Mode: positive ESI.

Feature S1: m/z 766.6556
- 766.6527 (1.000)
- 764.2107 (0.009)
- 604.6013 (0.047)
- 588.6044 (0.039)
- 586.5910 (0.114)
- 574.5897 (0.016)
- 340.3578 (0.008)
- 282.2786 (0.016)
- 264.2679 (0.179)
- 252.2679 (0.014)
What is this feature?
C46H88NO7+; most likely C46H89NO8 as [M+H-H2O]+. No structure assigned. Retention 7.8 min.
Peak assignments: 252.2679 C17H34N+ | 264.2679 C18H34N+ | 282.2786 C18H36NO+ | 340.3578 C22H46NO+ | 574.5897 C39H76NO+ | 586.5910 C40H76NO+ | 588.6044 C40H78NO+ | 604.6013 C40H78NO2+ | 766.6527 C46H88NO7+ (precursor)

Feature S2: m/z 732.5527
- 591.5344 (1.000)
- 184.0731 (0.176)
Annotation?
Composition C40H79NO8P+; not identified further. Likely class: Glycerophospholipids. Retention 7.1 min.
Peak assignments: 184.0731 C5H15NO4P+ | 591.5344 C38H71O4+

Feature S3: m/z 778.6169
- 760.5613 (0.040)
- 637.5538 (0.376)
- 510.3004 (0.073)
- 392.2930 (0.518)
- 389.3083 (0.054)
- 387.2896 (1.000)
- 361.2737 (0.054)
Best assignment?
Lipid HexCer 38:1;O2 (C44H85NO8, [M+Na]+); chains and positions are not fixed. Another ion of the same compound would help confirm this. Retention 7.4 min.
Peak assignments: 361.2737 C23H37O3+ | 387.2896 C25H39O3+ | 510.3004 C25H45NNaO8+

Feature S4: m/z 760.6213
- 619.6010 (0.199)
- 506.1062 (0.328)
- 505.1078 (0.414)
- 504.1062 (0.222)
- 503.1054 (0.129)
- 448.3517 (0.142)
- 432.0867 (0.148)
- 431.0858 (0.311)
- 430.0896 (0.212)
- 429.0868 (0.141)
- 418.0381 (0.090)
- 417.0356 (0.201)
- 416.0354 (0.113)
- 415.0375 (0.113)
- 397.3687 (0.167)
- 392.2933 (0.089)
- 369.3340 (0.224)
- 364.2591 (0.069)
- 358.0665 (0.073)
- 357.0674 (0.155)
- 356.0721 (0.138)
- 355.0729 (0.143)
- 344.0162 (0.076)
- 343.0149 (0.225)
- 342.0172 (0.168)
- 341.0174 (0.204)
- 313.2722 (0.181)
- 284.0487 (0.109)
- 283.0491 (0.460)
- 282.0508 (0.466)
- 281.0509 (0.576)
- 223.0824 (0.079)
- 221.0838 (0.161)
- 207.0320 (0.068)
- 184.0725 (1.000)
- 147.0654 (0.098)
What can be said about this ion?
Level 4: C43H87NO7P+. Retention 8.5 min.
Peak assignments: 147.0654 C6H11O4+ | 184.0725 C5H15NO4P+ | 313.2722 C19H37O3+ | 364.2591 C18H39NO4P+ | 369.3340 C23H45O3+ | 397.3687 C25H49O3+ | 448.3517 C24H51NO4P+ | 619.6010 C41H79O3+

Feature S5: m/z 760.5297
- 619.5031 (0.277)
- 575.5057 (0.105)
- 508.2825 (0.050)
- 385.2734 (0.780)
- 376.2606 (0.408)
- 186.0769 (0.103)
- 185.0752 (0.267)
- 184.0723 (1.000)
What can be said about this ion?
Composition C44H75NO7P+; not identified further. Retention 6.3 min.
Peak assignments: 184.0723 C5H15NO4P+ | 376.2606 C19H39NO4P+ | 508.2825 C27H43NO6P+

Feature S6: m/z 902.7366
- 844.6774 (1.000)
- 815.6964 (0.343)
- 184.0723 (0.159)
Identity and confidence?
No confident match or formula. Retention 8.1 min.

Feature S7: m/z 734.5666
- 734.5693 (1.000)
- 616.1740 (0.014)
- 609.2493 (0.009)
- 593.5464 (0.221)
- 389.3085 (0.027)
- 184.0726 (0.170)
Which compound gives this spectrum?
Composition C40H81NO8P+; not identified further. Retention 7.4 min.
Peak assignments: 184.0726 C5H15NO4P+ | 389.3085 C28H39N+• | 593.5464 C38H73O4+ | 734.5693 C40H81NO8P+ (precursor)

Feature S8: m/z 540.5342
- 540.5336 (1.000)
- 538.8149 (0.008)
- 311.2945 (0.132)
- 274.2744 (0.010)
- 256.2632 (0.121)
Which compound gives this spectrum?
Composition C34H70NO3+; not identified further. Likely class: Fatty Acyls. Retention 8.0 min.
Peak assignments: 256.2632 C16H34NO+ | 274.2744 C16H36NO2+ | 311.2945 C20H39O2+ | 540.5336 C34H70NO3+ (precursor)

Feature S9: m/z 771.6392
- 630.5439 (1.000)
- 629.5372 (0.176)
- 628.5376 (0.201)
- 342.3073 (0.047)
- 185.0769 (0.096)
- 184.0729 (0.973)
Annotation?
SM 39:2;O2, C44H87N2O6P, [M+H]+; sphingomyelin by its class-specific fragments. Only the total of carbons and double bonds is known. Retention 6.8 min.
Peak assignments: 184.0729 C5H15NO4P+ | 629.5372 C36H74N2O4P+

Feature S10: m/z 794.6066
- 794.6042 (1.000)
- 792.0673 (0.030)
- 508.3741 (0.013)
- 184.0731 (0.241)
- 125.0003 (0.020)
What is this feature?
Level 3: PC O-38:5 | C46H84NO7P | [M+H]+. Retention 6.6 min.
Peak assignments: 125.0003 C2H6O4P+ | 184.0731 C5H15NO4P+ | 508.3741 C26H55NO6P+ | 794.6042 C46H85NO7P+ (precursor)

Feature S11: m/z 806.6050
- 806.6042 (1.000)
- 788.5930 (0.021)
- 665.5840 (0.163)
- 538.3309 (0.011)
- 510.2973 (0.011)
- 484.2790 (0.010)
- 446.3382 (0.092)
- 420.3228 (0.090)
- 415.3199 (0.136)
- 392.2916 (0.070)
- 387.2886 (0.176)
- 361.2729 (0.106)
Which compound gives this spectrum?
C47H85NO7P+; most likely C47H84NO7P as [M+H]+. No structure assigned. Retention 7.8 min.
Peak assignments: 361.2729 C23H37O3+ | 387.2886 C25H39O3+ | 392.2916 C20H43NO4P+ | 415.3199 C27H43O3+ | 420.3228 C22H47NO4P+ | 446.3382 C24H49NO4P+ | 484.2790 C25H43NO6P+ | 510.2973 C27H45NO6P+ | 538.3309 C29H49NO6P+ | 788.5930 C47H83NO6P+ | 806.6042 C47H85NO7P+ (precursor)

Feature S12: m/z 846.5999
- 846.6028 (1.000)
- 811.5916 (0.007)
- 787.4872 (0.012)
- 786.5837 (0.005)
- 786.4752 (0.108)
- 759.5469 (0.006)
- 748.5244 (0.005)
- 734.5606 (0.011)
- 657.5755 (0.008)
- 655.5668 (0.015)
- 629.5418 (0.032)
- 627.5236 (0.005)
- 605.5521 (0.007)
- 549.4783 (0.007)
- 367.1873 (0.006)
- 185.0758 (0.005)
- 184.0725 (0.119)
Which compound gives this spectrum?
Level 4: C49H85NO8P+. Retention 6.5 min.
Peak assignments: 184.0725 C5H15NO4P+ | 367.1873 C16H32O7P+ | 655.5668 C43H75O4+ | 734.5606 C47H77NO3P+ | 748.5244 C43H75NO7P+ | 846.6028 C49H85NO8P+ (precursor)

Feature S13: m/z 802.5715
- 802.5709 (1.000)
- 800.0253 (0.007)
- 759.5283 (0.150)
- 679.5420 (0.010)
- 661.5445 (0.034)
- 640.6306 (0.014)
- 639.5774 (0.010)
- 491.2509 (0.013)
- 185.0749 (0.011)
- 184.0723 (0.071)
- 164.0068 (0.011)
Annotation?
Composition C45H82NNaO7P+; not identified further. Another ion of the same compound would help confirm this. Retention 7.6 min.
Peak assignments: 491.2509 C25H41NaO6P+ | 759.5283 C43H77NaO7P+ | 802.5709 C45H82NNaO7P+ (precursor)

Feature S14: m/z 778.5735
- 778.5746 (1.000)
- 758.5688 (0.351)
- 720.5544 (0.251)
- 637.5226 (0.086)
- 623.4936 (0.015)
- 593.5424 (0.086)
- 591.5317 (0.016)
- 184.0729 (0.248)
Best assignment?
The ion is best explained as C45H81NO7P+. Retention 6.1 min.
Peak assignments: 184.0729 C5H15NO4P+ | 591.5317 C38H71O4+ | 637.5226 C38H72NO4P+• | 778.5746 C45H81NO7P+ (precursor)

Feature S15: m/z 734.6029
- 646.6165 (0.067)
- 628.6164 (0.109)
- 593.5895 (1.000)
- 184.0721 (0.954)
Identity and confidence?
Composition C41H85NO7P+; not identified further. Retention 8.1 min.
Peak assignments: 184.0721 C5H15NO4P+ | 593.5895 C39H77O3+

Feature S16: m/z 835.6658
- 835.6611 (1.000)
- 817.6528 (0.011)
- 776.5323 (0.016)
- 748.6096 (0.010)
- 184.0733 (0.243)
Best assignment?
No confident match or formula. Retention 6.9 min.

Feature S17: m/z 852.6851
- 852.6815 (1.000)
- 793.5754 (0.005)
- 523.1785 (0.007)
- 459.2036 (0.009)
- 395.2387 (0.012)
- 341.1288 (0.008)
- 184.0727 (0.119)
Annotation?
Lipid: PC O-42:4 (C50H94NO7P, [M+H]+). Retention 7.9 min.
Peak assignments: 184.0727 C5H15NO4P+ | 341.1288 C20H22O3P+ | 852.6815 C50H95NO7P+ (precursor)

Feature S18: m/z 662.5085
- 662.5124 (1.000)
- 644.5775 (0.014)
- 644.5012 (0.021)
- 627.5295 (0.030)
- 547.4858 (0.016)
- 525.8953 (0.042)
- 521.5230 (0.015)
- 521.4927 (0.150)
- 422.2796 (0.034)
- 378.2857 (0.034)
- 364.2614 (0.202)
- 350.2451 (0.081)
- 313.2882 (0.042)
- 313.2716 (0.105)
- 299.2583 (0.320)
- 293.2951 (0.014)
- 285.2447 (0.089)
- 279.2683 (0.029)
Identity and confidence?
C36H73NO7P+; most likely C36H72NO7P as [M+H]+. No structure assigned. Retention 6.7 min.
Peak assignments: 279.2683 C19H35O+ | 285.2447 C20H31N+• | 299.2583 C18H35O3+ | 313.2716 C19H37O3+ | 313.2882 C23H37+ | 350.2451 C17H37NO4P+ | 521.4927 C34H65O3+ | 547.4858 C32H68O4P+ | 644.5012 C36H71NO6P+ | 662.5124 C36H73NO7P+ (precursor)

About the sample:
Source: Mus musculus
Run details: material: macrophages; genotype: wild type; method: QTOF positive mode
Data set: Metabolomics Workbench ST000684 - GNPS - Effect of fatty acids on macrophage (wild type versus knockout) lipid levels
Tags: Metabolomics Workbench, ST000684, MS analysis
Repository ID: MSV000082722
